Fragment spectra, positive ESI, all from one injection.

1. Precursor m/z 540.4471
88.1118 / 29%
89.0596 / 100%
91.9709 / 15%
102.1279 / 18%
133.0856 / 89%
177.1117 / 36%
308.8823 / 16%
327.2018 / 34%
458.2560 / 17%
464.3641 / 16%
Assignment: The ion is C28H62NO8+. Class: Organooxygen compounds. RT = 1246 s Collision energy 30.

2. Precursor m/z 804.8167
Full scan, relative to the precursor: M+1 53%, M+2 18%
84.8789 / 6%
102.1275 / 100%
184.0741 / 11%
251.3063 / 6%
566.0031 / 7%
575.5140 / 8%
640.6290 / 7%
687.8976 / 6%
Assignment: Unassigned. RT = 1246 s Collision energy 30.

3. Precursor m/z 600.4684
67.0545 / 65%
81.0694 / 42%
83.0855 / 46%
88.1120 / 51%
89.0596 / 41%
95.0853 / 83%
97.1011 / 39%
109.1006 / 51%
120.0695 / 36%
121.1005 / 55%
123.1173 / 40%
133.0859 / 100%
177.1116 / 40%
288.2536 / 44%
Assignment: The ion is C30H66NO10+. Class: Organooxygen compounds. RT = 1246 s Collision energy 30.

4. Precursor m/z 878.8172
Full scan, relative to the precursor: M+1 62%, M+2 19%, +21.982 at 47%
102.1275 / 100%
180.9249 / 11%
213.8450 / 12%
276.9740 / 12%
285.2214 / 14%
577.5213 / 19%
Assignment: The ion is C55H108NO6+. RT = 1247 s Collision energy 30.

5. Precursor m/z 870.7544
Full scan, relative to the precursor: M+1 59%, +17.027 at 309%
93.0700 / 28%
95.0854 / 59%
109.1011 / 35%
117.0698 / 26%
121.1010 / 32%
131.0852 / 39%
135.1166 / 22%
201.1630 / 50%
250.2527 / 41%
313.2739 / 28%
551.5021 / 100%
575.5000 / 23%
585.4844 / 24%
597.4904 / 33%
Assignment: The ion is C55H100NO6+. Class: Glycerolipids. RT = 1247 s Collision energy 30.

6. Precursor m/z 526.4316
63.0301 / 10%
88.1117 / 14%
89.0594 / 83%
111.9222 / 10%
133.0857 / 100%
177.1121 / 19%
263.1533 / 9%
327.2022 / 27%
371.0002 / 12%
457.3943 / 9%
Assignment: Likely formula C27H56O8 ([M+NH4]+, ion C27H60NO8+). Class: Organooxygen compounds. RT = 1249 s Collision energy 30.
Possible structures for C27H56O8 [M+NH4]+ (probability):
  CCCCCCCCCCCCCOCCOCCOCCOCCOCCOCCOCCO (0.19)
  CCCCCCCCCCCC(C)OCCOCCOCCOCCOCCOCCOCCO (in silico) (0.10)
  other (0.71)

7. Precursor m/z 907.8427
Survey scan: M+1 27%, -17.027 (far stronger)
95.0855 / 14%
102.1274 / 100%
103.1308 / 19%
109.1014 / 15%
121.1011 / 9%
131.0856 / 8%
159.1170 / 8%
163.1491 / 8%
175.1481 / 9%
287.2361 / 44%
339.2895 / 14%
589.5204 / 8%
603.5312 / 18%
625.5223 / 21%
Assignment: The ion is C56H111N2O6+. Another ion of the same compound would help confirm this. RT = 1249 s Collision energy 30.

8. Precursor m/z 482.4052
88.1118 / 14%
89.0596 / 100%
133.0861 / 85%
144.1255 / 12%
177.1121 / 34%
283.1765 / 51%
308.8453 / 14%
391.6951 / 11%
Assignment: Likely formula C25H52O7 ([M+NH4]+, ion C25H56NO7+). RT = 1249 s Collision energy 30.
Possible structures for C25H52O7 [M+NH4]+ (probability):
  CCCCCCCCCCCCCOCCOCCOCCOCCOCCOCCO (0.28)
  CCCCCCCCCCCC(C)OCCOCCOCCOCCOCCOCCO (in silico) (0.06)
  other (0.66)

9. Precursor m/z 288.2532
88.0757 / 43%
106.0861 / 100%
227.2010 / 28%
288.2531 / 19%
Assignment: Lauryl diethanolamide, CCCCCCCCCCCC(=O)N(CCO)CCO or a close isomer (C16H33NO3, [M+H]+). Class: Fatty Acyls. RT = 1249 s Collision energy 30.
Possible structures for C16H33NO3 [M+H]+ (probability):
  Lauryl diethanolamide, CCCCCCCCCCCC(=O)N(CCO)CCO (0.16)
  other (0.84)

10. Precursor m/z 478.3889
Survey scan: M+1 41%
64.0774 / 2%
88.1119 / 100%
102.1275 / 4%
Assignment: The ion is C29H52NO4+. Class: Steroids and steroid derivatives. RT = 1250 s Collision energy 30.

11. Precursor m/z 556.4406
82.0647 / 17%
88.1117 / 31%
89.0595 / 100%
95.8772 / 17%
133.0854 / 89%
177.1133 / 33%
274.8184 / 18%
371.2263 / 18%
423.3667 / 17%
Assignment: The ion is C28H62NO9+. Class: Organooxygen compounds. RT = 1251 s Collision energy 30.

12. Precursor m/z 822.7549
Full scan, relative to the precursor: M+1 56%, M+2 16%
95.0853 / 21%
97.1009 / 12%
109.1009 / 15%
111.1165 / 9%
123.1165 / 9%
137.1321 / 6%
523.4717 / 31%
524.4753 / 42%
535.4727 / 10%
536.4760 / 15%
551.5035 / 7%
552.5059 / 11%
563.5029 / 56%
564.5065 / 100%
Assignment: Lipid: TG 48:1 (C51H96O6, [M+NH4]+). Only the total of carbons and double bonds is known. RT = 1251 s Collision energy 30.

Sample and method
Species: Caenorhabditis elegans
Instrument: Thermo Orbitrap ID-X Tribrid
Run details: method: positive mode lipidomics, C18; genotype: wild type; time: day 1 adult; medium: NGM plates with OP50, 51 mM NaCl; material: whole worms (day 1 adults); sample source: C.Elegans tissue
Title: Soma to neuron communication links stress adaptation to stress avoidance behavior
